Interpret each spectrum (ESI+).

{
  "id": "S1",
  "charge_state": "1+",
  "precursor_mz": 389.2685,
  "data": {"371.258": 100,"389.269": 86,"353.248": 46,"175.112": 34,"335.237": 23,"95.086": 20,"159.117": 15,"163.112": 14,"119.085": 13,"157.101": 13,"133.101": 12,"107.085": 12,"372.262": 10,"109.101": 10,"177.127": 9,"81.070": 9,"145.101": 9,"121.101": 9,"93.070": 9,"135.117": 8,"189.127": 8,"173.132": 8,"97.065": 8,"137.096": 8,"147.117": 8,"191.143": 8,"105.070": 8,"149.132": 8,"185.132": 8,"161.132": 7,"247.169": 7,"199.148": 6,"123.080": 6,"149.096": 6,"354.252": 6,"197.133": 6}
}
Ion formula C24H37O4+; adduct and structure open. RT = 5.1 min.
Ranked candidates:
9(11),(5beta)-Cholenic acid-3alpha-ol-12-one, CC(CCC(=O)O)C1CCC2C3CCC4CC(O)CCC4(C)C3=CC(=O)C12C as [M+H]+ 0.06
3beta,7alpha,12alpha-Trihydroxychol-5-en-24-oic Acid, CC(CCC(=O)O)C1CCC2C3C(O)C=C4CC(O)CCC4(C)C3CC(O)C12C as [M+H-H2O]+ 0.05
other 0.89
Annotated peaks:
389.269 C24H37O4+ precursor
371.258 C24H35O3+
353.248 C24H33O2+
335.237 C24H31O+
247.169 C16H23O2+
199.148 C15H19+
197.133 C15H17+
191.143 C13H19O+
189.127 C13H17O+
185.132 C14H17+
177.127 C12H17O+
175.112 C12H15O+
173.132 C13H17+
163.112 C11H15O+
161.132 C12H17+
159.117 C12H15+
157.101 C12H13+
149.132 C11H17+
149.096 C10H13O+
147.117 C11H15+
145.101 C11H13+
137.096 C9H13O+
135.117 C10H15+
133.101 C10H13+
123.080 C8H11O+
121.101 C9H13+
119.085 C9H11+
109.101 C8H13+
107.085 C8H11+
105.070 C8H9+
97.065 C6H9O+
95.086 C7H11+
93.070 C7H9+
81.070 C6H9+

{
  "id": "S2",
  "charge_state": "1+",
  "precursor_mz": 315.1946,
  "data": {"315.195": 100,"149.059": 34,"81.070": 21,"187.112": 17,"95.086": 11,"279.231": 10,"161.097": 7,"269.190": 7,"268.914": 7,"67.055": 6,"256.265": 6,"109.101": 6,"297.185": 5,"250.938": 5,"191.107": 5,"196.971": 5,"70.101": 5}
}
Ion formula C20H27O3+; adduct and structure open. RT = 5.5 min.
Annotated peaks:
315.195 C20H27O3+ precursor
297.185 C20H25O2+
269.190 C19H25O+
191.107 C12H15O2+
187.112 C13H15O+
161.097 C11H13O+
149.059 C9H9O2+
109.101 C8H13+
95.086 C7H11+
81.070 C6H9+
67.055 C5H7+

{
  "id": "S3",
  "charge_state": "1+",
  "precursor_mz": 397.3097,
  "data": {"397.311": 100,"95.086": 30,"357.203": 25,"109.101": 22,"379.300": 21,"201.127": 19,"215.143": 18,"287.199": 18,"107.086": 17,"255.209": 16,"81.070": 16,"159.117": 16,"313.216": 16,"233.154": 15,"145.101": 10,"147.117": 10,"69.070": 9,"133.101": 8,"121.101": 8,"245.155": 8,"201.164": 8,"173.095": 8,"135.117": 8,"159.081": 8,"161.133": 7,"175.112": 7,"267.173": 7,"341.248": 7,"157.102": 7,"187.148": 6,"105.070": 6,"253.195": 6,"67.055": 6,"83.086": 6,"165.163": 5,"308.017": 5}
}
Ion formula C27H41O2+; adduct and structure open. Likely class: Steroids and steroid derivatives. RT = 5.1 min.
Annotated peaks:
397.311 C27H41O2+ precursor
379.300 C27H39O+
341.248 C23H33O2+
313.216 C21H29O2+
267.173 C19H23O+
253.195 C19H25+
245.155 C16H21O2+
233.154 C15H21O2+
215.143 C15H19O+
201.164 C15H21+
201.127 C14H17O+
187.148 C14H19+
175.112 C12H15O+
173.095 C12H13O+
165.163 C12H21+
161.133 C12H17+
159.117 C12H15+
159.081 C11H11O+
157.102 C12H13+
147.117 C11H15+
145.101 C11H13+
135.117 C10H15+
133.101 C10H13+
121.101 C9H13+
109.101 C8H13+
107.086 C8H11+
105.070 C8H9+
95.086 C7H11+
83.086 C6H11+
81.070 C6H9+
69.070 C5H9+
67.055 C5H7+

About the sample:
Sample origin: Rattus norvegicus
Instrument: maXis
Material: feces
Method: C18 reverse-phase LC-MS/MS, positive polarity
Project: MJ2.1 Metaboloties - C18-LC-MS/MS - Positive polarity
